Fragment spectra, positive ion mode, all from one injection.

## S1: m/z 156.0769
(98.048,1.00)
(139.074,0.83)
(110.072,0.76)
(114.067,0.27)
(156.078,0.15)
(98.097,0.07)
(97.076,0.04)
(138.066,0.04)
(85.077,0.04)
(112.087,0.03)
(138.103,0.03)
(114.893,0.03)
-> C6H10N3O2+; most likely C6H9N3O2 as [M+H]+. No structure assigned. RT = 530 s.
Peak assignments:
  m/z 156.078 C6H10N3O2+ precursor
  m/z 139.074 C6H9N3O+•
  m/z 138.066 C6H8N3O+ (H2O lost)
  m/z 114.067 C4H8N3O+ (C2H2O lost)
  m/z 110.072 C5H8N3+ (CH2O2 lost)
  m/z 97.076 C5H9N2+ (CHNO2 lost)

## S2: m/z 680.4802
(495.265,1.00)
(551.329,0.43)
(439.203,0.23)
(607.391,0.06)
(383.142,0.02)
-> Composition C42H67NO4P+; not identified further. This ion alone may not settle the call. RT = 559 s.
Peak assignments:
  m/z 607.391 C38H56O4P+ (C4H11N lost)
  m/z 551.329 C34H48O4P+
  m/z 495.265 C30H40O4P+
  m/z 439.203 C26H32O4P+

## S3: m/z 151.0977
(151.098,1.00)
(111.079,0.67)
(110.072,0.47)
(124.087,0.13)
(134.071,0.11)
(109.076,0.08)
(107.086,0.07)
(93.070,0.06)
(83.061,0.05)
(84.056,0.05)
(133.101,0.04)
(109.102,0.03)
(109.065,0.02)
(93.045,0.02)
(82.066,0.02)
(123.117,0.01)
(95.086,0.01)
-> Composition C7H11N4+; not identified further. RT = 557 s.
Peak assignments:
  m/z 151.098 C7H11N4+ precursor
  m/z 134.071 C7H8N3+ (NH3 lost)
  m/z 124.087 C6H10N3+ (HCN lost)
  m/z 110.072 C5H8N3+ (C2H3N lost)
  m/z 109.076 C6H9N2+ (CH2N2 lost)
  m/z 84.056 C3H6N3+ (C4H5N lost)
  m/z 83.061 C4H7N2+ (C3H4N2 lost)

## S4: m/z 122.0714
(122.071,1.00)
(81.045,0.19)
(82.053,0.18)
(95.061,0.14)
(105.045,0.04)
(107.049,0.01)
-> Composition C6H8N3+; not identified further. RT = 528 s.
Peak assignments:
  m/z 122.071 C6H8N3+ precursor
  m/z 105.045 C6H5N2+ (NH3 lost)
  m/z 95.061 C5H7N2+ (HCN lost)
  m/z 81.045 C4H5N2+ (C2H3N lost)

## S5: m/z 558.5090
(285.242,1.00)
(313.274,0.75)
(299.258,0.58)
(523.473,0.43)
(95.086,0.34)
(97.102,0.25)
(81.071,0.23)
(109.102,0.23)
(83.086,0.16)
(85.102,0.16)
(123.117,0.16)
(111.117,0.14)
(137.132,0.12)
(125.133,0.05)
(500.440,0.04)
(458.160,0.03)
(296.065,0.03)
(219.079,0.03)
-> DG 30:0, C33H64O5, [M+NH4]+; diacylglycerol by its class-specific fragments. RT = 565 s.
Peak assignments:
  m/z 523.473 C33H63O4+ (H2O + NH3 lost)
  m/z 313.274 C19H37O3+
  m/z 299.258 C18H35O3+
  m/z 285.242 C17H33O3+
  m/z 137.132 C10H17+
  m/z 125.133 C9H17+
  m/z 123.117 C9H15+
  m/z 111.117 C8H15+
  m/z 109.102 C8H13+
  m/z 97.102 C7H13+
  m/z 95.086 C7H11+
  m/z 85.102 C6H13+
  m/z 83.086 C6H11+
  m/z 81.071 C6H9+

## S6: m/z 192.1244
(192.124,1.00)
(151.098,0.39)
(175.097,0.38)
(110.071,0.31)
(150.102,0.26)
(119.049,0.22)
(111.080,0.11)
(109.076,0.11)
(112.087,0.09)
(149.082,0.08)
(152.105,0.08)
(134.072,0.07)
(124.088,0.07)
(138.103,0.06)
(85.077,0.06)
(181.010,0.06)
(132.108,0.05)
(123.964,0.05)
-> Composition C9H14N5+; not identified further. RT = 552 s.
Peak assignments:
  m/z 192.124 C9H14N5+ precursor
  m/z 175.097 C9H11N4+ (NH3 lost)
  m/z 151.098 C7H11N4+ (C2H3N lost)
  m/z 150.102 C8H12N3+ (CH2N2 lost)
  m/z 149.082 C7H9N4+ (C2H5N lost)
  m/z 138.103 C7H12N3+ (C2H2N2 lost)
  m/z 134.072 C7H8N3+ (C2H6N2 lost)
  m/z 124.088 C6H10N3+ (C3H4N2 lost)
  m/z 112.087 C5H10N3+ (C4H4N2 lost)
  m/z 110.071 C5H8N3+ (C4H6N2 lost)
  m/z 109.076 C6H9N2+ (C3H5N3 lost)
  m/z 85.077 C4H9N2+

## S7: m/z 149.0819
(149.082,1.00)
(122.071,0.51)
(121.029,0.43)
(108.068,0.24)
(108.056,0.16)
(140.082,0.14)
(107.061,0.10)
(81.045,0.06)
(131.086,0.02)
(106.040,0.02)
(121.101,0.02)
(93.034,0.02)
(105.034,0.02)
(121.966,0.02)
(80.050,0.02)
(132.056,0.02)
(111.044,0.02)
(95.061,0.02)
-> Composition C7H9N4+; not identified further. RT = 521 s.
Peak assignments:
  m/z 149.082 C7H9N4+ precursor
  m/z 122.071 C6H8N3+ (HCN lost)
  m/z 108.068 C6H8N2+•
  m/z 108.056 C5H6N3+ (C2H3N lost)
  m/z 107.061 C6H7N2+ (CH2N2 lost)
  m/z 106.040 C5H4N3+ (C2H5N lost)
  m/z 81.045 C4H5N2+ (C3H4N2 lost)
  m/z 80.050 C5H6N+ (C2H3N3 lost)

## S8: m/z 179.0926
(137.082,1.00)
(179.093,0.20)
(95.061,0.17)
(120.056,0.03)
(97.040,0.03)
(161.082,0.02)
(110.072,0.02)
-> Composition C8H11N4O+; not identified further. RT = 521 s.
Peak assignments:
  m/z 179.093 C8H11N4O+ precursor
  m/z 137.082 C6H9N4+ (C2H2O lost)
  m/z 95.061 C5H7N2+ (C3H4N2O lost)

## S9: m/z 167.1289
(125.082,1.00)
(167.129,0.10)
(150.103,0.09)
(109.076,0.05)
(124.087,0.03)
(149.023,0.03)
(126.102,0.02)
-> C8H15N4+; most likely C8H14N4 as [M+H]+. No structure assigned. RT = 542 s.
Peak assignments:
  m/z 167.129 C8H15N4+ precursor
  m/z 150.103 C8H12N3+ (NH3 lost)
  m/z 125.082 C5H9N4+ (C3H6 lost)
  m/z 109.076 C6H9N2+ (C2H6N2 lost)

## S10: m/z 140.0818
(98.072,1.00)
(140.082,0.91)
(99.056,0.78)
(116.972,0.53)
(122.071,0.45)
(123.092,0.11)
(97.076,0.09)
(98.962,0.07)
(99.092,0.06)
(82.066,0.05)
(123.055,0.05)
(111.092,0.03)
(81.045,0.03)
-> Composition C6H10N3O+; not identified further. RT = 567 s.
Peak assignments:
  m/z 140.082 C6H10N3O+ precursor
  m/z 123.055 C6H7N2O+ (NH3 lost)
  m/z 122.071 C6H8N3+ (H2O lost)
  m/z 99.056 C4H7N2O+ (C2H3N lost)
  m/z 98.072 C4H8N3+ (C2H2O lost)
  m/z 97.076 C5H9N2+ (HNCO lost)
  m/z 82.066 C5H8N+ (CH2N2O lost)

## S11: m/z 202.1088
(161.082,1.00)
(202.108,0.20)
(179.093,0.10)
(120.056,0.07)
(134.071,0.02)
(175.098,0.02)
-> Composition C10H12N5+; not identified further. RT = 541 s.
Peak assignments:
  m/z 202.108 C10H12N5+ precursor
  m/z 161.082 C8H9N4+ (C2H3N lost)
  m/z 120.056 C6H6N3+ (C4H6N2 lost)

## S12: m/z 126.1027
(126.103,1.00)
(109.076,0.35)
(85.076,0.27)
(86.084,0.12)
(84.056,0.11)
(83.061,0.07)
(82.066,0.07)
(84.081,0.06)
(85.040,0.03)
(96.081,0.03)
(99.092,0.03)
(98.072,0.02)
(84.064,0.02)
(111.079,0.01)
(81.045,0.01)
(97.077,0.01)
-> Composition C6H12N3+; not identified further. RT = 541 s.
Peak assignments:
  m/z 126.103 C6H12N3+ precursor
  m/z 109.076 C6H9N2+ (NH3 lost)
  m/z 99.092 C5H11N2+ (HCN lost)
  m/z 98.072 C4H8N3+ (C2H4 lost)
  m/z 85.076 C4H9N2+ (C2H3N lost)
  m/z 84.081 C5H10N+ (CH2N2 lost)
  m/z 84.056 C3H6N3+ (C3H6 lost)
  m/z 83.061 C4H7N2+ (C2H5N lost)
  m/z 82.066 C5H8N+ (CH4N2 lost)

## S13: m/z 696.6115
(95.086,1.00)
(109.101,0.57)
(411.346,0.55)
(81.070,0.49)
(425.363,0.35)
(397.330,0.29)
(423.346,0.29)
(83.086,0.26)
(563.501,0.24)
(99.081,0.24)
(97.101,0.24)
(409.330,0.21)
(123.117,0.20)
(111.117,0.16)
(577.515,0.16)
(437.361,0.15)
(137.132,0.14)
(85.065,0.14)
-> Level 3: TG 39:1 | C42H78O6 | [M+NH4]+. RT = 525 s.
Peak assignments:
  m/z 425.363 C26H49O4+
  m/z 423.346 C26H47O4+
  m/z 411.346 C25H47O4+
  m/z 137.132 C10H17+
  m/z 123.117 C9H15+
  m/z 111.117 C8H15+
  m/z 109.101 C8H13+
  m/z 99.081 C6H11O+
  m/z 97.101 C7H13+
  m/z 95.086 C7H11+
  m/z 85.065 C5H9O+
  m/z 83.086 C6H11+
  m/z 81.070 C6H9+

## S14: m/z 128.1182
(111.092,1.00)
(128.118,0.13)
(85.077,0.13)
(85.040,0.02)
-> C6H14N3+; most likely C6H13N3 as [M+H]+. No structure assigned. RT = 522 s.
Peak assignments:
  m/z 128.118 C6H14N3+ precursor
  m/z 111.092 C6H11N2+ (NH3 lost)
  m/z 85.077 C4H9N2+ (C2H5N lost)

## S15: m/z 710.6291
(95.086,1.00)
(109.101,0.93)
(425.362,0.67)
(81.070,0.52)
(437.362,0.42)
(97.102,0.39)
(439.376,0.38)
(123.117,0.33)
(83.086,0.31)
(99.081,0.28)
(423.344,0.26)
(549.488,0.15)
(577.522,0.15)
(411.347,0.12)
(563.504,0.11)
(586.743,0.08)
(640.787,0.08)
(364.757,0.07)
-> Lipid: TG 40:1 (C43H80O6, [M+NH4]+). RT = 558 s.
Peak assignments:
  m/z 577.522 C37H69O4+
  m/z 563.504 C36H67O4+
  m/z 549.488 C35H65O4+
  m/z 437.362 C27H49O4+
  m/z 425.362 C26H49O4+
  m/z 411.347 C25H47O4+
  m/z 123.117 C9H15+
  m/z 109.101 C8H13+
  m/z 99.081 C6H11O+
  m/z 97.102 C7H13+
  m/z 95.086 C7H11+
  m/z 83.086 C6H11+
  m/z 81.070 C6H9+

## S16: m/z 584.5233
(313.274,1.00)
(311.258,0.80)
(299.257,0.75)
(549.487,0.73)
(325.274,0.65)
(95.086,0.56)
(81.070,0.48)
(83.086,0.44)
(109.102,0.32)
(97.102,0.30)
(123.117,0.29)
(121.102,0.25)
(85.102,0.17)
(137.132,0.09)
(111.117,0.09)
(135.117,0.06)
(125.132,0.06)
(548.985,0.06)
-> DG 32:1, C35H66O5, [M+NH4]+; diacylglycerol by its class-specific fragments. RT = 566 s.
Peak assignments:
  m/z 549.487 C35H65O4+ (H2O + NH3 lost)
  m/z 325.274 C20H37O3+
  m/z 313.274 C19H37O3+
  m/z 311.258 C19H35O3+
  m/z 299.257 C18H35O3+
  m/z 137.132 C10H17+
  m/z 135.117 C10H15+
  m/z 123.117 C9H15+
  m/z 121.102 C9H13+
  m/z 111.117 C8H15+
  m/z 109.102 C8H13+
  m/z 97.102 C7H13+
  m/z 95.086 C7H11+
  m/z 85.102 C6H13+
  m/z 83.086 C6H11+
  m/z 81.070 C6H9+

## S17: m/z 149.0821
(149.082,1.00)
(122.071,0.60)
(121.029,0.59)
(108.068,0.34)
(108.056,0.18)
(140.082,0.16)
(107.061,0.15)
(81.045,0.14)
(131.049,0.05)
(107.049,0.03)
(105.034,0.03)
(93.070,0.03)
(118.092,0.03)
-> Composition C7H9N4+; not identified further. RT = 552 s.
Peak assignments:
  m/z 149.082 C7H9N4+ precursor
  m/z 122.071 C6H8N3+ (HCN lost)
  m/z 108.068 C6H8N2+•
  m/z 108.056 C5H6N3+ (C2H3N lost)
  m/z 107.061 C6H7N2+ (CH2N2 lost)
  m/z 81.045 C4H5N2+ (C3H4N2 lost)

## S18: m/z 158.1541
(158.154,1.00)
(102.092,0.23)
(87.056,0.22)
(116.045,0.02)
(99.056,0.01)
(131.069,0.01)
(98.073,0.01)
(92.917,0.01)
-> C9H20NO+; most likely C9H19NO as [M+H]+. No structure assigned. RT = 521 s.
Peak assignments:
  m/z 158.154 C9H20NO+ precursor
  m/z 102.092 C5H12NO+ (C4H8 lost)

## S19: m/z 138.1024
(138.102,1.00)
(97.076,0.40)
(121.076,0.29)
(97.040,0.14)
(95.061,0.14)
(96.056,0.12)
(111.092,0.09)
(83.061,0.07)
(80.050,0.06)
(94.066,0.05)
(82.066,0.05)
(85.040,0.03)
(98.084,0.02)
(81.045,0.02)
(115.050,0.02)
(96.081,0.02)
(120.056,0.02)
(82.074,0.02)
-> Composition C7H12N3+; not identified further. RT = 537 s.
Peak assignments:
  m/z 138.102 C7H12N3+ precursor
  m/z 121.076 C7H9N2+ (NH3 lost)
  m/z 111.092 C6H11N2+ (HCN lost)
  m/z 97.076 C5H9N2+ (C2H3N lost)
  m/z 96.081 C6H10N+ (CH2N2 lost)
  m/z 96.056 C4H6N3+ (C3H6 lost)
  m/z 95.061 C5H7N2+ (C2H5N lost)
  m/z 94.066 C6H8N+ (CH4N2 lost)
  m/z 83.061 C4H7N2+ (C3H5N lost)
  m/z 82.066 C5H8N+ (C2H4N2 lost)
  m/z 81.045 C4H5N2+ (C3H7N lost)
  m/z 80.050 C5H6N+ (C2H6N2 lost)

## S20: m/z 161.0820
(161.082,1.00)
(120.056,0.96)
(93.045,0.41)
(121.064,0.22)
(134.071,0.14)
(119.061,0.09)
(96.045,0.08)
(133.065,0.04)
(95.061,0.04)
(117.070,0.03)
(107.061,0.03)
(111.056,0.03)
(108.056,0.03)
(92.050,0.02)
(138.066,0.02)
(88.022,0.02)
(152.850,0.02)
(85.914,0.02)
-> Composition C8H9N4+; not identified further. RT = 541 s.
Peak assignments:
  m/z 161.082 C8H9N4+ precursor
  m/z 134.071 C7H8N3+ (HCN lost)
  m/z 121.064 C6H7N3+•
  m/z 120.056 C6H6N3+ (C2H3N lost)
  m/z 119.061 C7H7N2+ (CH2N2 lost)
  m/z 93.045 C5H5N2+ (C3H4N2 lost)

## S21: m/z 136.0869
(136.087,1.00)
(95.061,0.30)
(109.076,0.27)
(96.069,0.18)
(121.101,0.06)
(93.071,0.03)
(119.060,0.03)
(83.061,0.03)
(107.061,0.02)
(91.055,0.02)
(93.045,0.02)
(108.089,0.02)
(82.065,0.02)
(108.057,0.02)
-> Composition C7H10N3+; not identified further. RT = 569 s.
Peak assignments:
  m/z 136.087 C7H10N3+ precursor
  m/z 119.060 C7H7N2+ (NH3 lost)
  m/z 109.076 C6H9N2+ (HCN lost)
  m/z 108.057 C5H6N3+ (C2H4 lost)
  m/z 107.061 C6H7N2+ (CH3N lost)
  m/z 95.061 C5H7N2+ (C2H3N lost)
  m/z 93.045 C5H5N2+ (C2H5N lost)
  m/z 83.061 C4H7N2+ (C3H3N lost)
  m/z 82.065 C5H8N+ (C2H2N2 lost)

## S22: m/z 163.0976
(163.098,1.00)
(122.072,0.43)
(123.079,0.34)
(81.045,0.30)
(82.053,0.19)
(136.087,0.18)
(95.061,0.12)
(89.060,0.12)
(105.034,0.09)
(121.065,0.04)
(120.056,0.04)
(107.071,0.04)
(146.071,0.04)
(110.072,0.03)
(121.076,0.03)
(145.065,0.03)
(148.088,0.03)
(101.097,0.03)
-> Composition C8H11N4+; not identified further. RT = 521 s.
Peak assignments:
  m/z 163.098 C8H11N4+ precursor
  m/z 146.071 C8H8N3+ (NH3 lost)
  m/z 136.087 C7H10N3+ (HCN lost)
  m/z 123.079 C6H9N3+•
  m/z 122.072 C6H8N3+ (C2H3N lost)
  m/z 121.076 C7H9N2+ (CH2N2 lost)
  m/z 120.056 C6H6N3+ (C2H5N lost)
  m/z 110.072 C5H8N3+ (C3H3N lost)
  m/z 95.061 C5H7N2+ (C3H4N2 lost)
  m/z 81.045 C4H5N2+ (C4H6N2 lost)

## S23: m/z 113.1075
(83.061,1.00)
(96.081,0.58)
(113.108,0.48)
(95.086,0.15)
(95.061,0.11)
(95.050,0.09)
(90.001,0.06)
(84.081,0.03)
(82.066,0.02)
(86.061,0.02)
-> C6H13N2+; most likely C6H12N2 as [M+H]+. No structure assigned. RT = 527 s.
Peak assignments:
  m/z 113.108 C6H13N2+ precursor
  m/z 96.081 C6H10N+ (NH3 lost)
  m/z 83.061 C4H7N2+ (C2H6 lost)

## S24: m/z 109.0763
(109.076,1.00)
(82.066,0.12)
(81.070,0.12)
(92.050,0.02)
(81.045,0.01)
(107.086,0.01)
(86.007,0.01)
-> C6H9N2+; most likely C6H8N2 as [M+H]+. No structure assigned. RT = 546 s.
Peak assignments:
  m/z 109.076 C6H9N2+ precursor
  m/z 92.050 C6H6N+ (NH3 lost)
  m/z 82.066 C5H8N+ (HCN lost)
  m/z 81.045 C4H5N2+ (C2H4 lost)
Candidates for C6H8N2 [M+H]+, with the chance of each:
  0.19 Adiponitrile, N#CCCCCC#N
  0.81 something else

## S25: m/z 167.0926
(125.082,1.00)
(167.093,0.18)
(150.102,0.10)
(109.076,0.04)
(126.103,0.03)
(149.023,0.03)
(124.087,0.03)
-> C7H11N4O+; most likely C7H10N4O as [M+H]+. No structure assigned. Likely class: Organonitrogen compounds. RT = 545 s.
Peak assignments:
  m/z 167.093 C7H11N4O+ precursor
  m/z 125.082 C5H9N4+ (C2H2O lost)
  m/z 109.076 C6H9N2+ (CH2N2O lost)
Candidates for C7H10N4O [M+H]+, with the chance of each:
  0.06 CC(=O)Nc1nc(C)nc(C)n1 (in silico)
  0.05 CC(=O)Nc1nnc(C)c(C)n1 (in silico)
  0.04 N-[6-(methylamino)pyrimidin-4-yl]acetamide, CNc1cc(NC(C)=O)ncn1
  0.85 something else

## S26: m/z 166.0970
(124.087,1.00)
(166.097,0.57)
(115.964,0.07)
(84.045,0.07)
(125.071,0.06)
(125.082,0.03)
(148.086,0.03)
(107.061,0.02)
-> C8H12N3O+; most likely C8H11N3O as [M+H]+. No structure assigned. RT = 525 s.
Peak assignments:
  m/z 166.097 C8H12N3O+ precursor
  m/z 125.071 C6H9N2O+ (C2H3N lost)
  m/z 124.087 C6H10N3+ (C2H2O lost)
  m/z 84.045 C4H6NO+ (C4H6N2 lost)
Candidates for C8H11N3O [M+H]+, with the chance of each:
  0.05 N-(4,6-dimethylpyrimidin-2-yl)acetamide, CC(=O)Nc1nc(C)cc(C)n1
  0.05 N-(2,5-dimethylpyrimidin-4-yl)acetamide, CC(=O)Nc1nc(C)ncc1C (in silico)
  0.90 something else

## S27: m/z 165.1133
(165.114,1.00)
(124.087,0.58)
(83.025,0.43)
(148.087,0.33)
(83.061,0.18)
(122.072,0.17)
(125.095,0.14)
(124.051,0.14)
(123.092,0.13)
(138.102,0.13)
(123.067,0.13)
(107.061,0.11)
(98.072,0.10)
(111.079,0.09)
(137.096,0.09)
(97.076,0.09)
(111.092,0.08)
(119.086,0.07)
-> Composition C8H13N4+; not identified further. RT = 546 s.
Peak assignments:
  m/z 165.114 C8H13N4+ precursor
  m/z 148.087 C8H10N3+ (NH3 lost)
  m/z 138.102 C7H12N3+ (HCN lost)
  m/z 124.087 C6H10N3+ (C2H3N lost)
  m/z 123.092 C7H11N2+ (CH2N2 lost)
  m/z 123.067 C5H7N4+ (C3H6 lost)
  m/z 122.072 C6H8N3+ (C2H5N lost)
  m/z 111.092 C6H11N2+ (C2H2N2 lost)
  m/z 107.061 C6H7N2+ (C2H6N2 lost)
  m/z 98.072 C4H8N3+ (C4H5N lost)
  m/z 97.076 C5H9N2+ (C3H4N2 lost)
  m/z 83.061 C4H7N2+ (C4H6N2 lost)

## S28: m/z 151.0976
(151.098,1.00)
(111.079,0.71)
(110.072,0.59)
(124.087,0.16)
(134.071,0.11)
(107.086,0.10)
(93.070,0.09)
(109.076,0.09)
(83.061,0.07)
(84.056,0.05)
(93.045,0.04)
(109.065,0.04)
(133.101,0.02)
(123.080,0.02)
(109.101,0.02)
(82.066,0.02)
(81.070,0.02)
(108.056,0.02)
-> Composition C7H11N4+; not identified further. RT = 532 s.
Peak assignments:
  m/z 151.098 C7H11N4+ precursor
  m/z 134.071 C7H8N3+ (NH3 lost)
  m/z 124.087 C6H10N3+ (HCN lost)
  m/z 110.072 C5H8N3+ (C2H3N lost)
  m/z 109.076 C6H9N2+ (CH2N2 lost)
  m/z 93.045 C5H5N2+ (C2H6N2 lost)
  m/z 84.056 C3H6N3+ (C4H5N lost)
  m/z 83.061 C4H7N2+ (C3H4N2 lost)

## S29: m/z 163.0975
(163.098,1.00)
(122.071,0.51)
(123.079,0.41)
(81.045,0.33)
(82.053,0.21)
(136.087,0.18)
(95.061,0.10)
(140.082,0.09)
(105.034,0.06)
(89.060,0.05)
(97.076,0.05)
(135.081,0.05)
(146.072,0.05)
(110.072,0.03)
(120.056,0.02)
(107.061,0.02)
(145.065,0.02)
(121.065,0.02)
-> Composition C8H11N4+; not identified further. RT = 545 s.
Peak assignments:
  m/z 163.098 C8H11N4+ precursor
  m/z 146.072 C8H8N3+ (NH3 lost)
  m/z 136.087 C7H10N3+ (HCN lost)
  m/z 123.079 C6H9N3+•
  m/z 122.071 C6H8N3+ (C2H3N lost)
  m/z 120.056 C6H6N3+ (C2H5N lost)
  m/z 110.072 C5H8N3+ (C3H3N lost)
  m/z 107.061 C6H7N2+ (C2H4N2 lost)
  m/z 97.076 C5H9N2+ (C3H2N2 lost)
  m/z 95.061 C5H7N2+ (C3H4N2 lost)
  m/z 81.045 C4H5N2+ (C4H6N2 lost)

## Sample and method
Species: Streptomyces albus
Mass spectrometer: Q Exactive
Preparation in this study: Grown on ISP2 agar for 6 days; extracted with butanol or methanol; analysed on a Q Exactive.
Time: 6 days
Medium: ISP2 agar
Strain: ATCC 21838
Data set: Streptomyces albus ATCC 21838
Accession: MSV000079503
